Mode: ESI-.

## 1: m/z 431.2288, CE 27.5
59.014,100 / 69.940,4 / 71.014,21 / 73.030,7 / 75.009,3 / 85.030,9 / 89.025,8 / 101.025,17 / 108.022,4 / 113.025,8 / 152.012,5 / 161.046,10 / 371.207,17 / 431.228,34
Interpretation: Peaks explained: 161.046 C6H9O5-, 113.025 C5H5O3-, 101.025 C4H5O3-, 85.030 C4H5O2-, 71.014 C3H3O2-, 59.014 C2H3O2-. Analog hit: 3,5,5-Trimethyl-4-[3-(beta-D-glucopyranosyloxy)butyl]-2-cyclohexene-1-one | CC1=CC(=O)CC(C)(C)C1CCC(C)OC1OC(CO)C(O)C(O)C1O | [M+HCOO]- | delta +14.0157 | +CH2. So [M+HCOO]- of C20H34O7. Reads as one more CH2 (methylated form or homolog). Treat the relationship as a lead only. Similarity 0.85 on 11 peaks.

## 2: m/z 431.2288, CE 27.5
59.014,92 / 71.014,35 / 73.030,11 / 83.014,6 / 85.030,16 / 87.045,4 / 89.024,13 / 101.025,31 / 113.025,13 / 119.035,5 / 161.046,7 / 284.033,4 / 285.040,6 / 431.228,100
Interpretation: Fragment formulas: 101.025 C4H5O3-, 71.014 C3H3O2-, 59.014 C2H3O2-. Likely formula C21H36O9 ([M-H]-, ion C21H35O9-).

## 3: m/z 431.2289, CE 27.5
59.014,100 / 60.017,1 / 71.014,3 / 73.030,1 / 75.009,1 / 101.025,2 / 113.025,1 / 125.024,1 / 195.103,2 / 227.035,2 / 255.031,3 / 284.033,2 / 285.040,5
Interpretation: Likely formula C21H36O9 ([M-H]-, ion C21H35O9-).

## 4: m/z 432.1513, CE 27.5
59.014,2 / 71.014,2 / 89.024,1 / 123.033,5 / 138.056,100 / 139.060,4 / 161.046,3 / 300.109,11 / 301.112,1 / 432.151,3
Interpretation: Fragments: 300.109 C13H18NO7-, 138.056 C7H8NO2-. Composition C18H26NO11-; not identified further.

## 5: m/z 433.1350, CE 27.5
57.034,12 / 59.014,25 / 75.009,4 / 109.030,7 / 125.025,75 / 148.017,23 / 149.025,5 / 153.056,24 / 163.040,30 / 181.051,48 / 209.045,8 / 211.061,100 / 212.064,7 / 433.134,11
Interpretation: Peaks explained: 211.061 C10H11O5-, 181.051 C9H9O4-, 125.025 C6H5O3-. Composition C18H25O12-; not identified further.

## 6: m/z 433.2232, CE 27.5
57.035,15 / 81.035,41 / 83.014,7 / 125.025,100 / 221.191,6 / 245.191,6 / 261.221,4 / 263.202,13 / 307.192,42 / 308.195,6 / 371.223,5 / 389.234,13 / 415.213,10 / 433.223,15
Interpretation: Composition C24H33O7-; not identified further.

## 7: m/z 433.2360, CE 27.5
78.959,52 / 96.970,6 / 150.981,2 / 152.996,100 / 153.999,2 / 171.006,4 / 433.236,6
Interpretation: Fragment formulas: 171.006 C3H8O6P-, 152.996 C3H6O5P-, 96.970 H2O4P-, 78.959 O3P-. Likely formula C21H39O7P ([M-H]-, ion C21H38O7P-). Class: Glycerophospholipids.

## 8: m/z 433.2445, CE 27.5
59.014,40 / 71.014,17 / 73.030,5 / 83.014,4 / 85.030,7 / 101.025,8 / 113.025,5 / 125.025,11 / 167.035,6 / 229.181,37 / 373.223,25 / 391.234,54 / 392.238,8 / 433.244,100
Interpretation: Assigned ions: 391.234 C19H35O8-, 229.181 C13H25O3-, 71.014 C3H3O2-, 59.014 C2H3O2-. Composition C21H37O9-; not identified further.

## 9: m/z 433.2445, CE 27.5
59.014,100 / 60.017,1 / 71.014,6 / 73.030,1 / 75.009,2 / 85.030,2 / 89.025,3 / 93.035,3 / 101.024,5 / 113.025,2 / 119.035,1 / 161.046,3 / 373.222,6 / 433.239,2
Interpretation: Main product ions: 71.014 C3H3O2-, 59.014 C2H3O2-. Composition C21H37O9-; not identified further.

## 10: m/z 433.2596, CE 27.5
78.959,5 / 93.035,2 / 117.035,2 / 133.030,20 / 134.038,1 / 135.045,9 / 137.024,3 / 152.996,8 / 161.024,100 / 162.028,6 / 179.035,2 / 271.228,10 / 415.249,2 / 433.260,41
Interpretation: Fragment formulas: 161.024 C9H5O3-, 133.030 C8H5O2-. Likely formula C25H38O6 ([M-H]-, ion C25H37O6-). Class: Cinnamic acids and derivatives.
Candidates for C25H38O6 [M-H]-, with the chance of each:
O=C(O)CCCCCCCCCCCCCCCOC(=O)C=Cc1ccc(O)c(O)c1 (in silico): 0.15
something else: 0.85

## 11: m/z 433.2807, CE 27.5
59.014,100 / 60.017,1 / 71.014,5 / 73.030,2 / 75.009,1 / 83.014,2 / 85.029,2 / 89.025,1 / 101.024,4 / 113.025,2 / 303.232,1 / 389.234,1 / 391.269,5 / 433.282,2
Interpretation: Fragments: 71.014 C3H3O2-, 59.014 C2H3O2-. Composition C22H41O8-; not identified further. Class: Fatty Acyls.

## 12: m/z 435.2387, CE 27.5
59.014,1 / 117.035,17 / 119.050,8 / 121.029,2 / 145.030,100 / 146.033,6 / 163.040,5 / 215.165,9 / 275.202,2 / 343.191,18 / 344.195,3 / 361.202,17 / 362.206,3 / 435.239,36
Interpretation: Assigned ions: 215.165 C12H23O3-, 145.030 C9H5O2-, 117.035 C8H5O-. Composition C24H35O7-; not identified further. Class: Cinnamic acids and derivatives.

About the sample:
Study organism: Nephrolepis auriculata
Instrument: Q Exactive
Data set: Reference metabolome of Nephrolepis auriculata, several tissues, redundant spectra removed
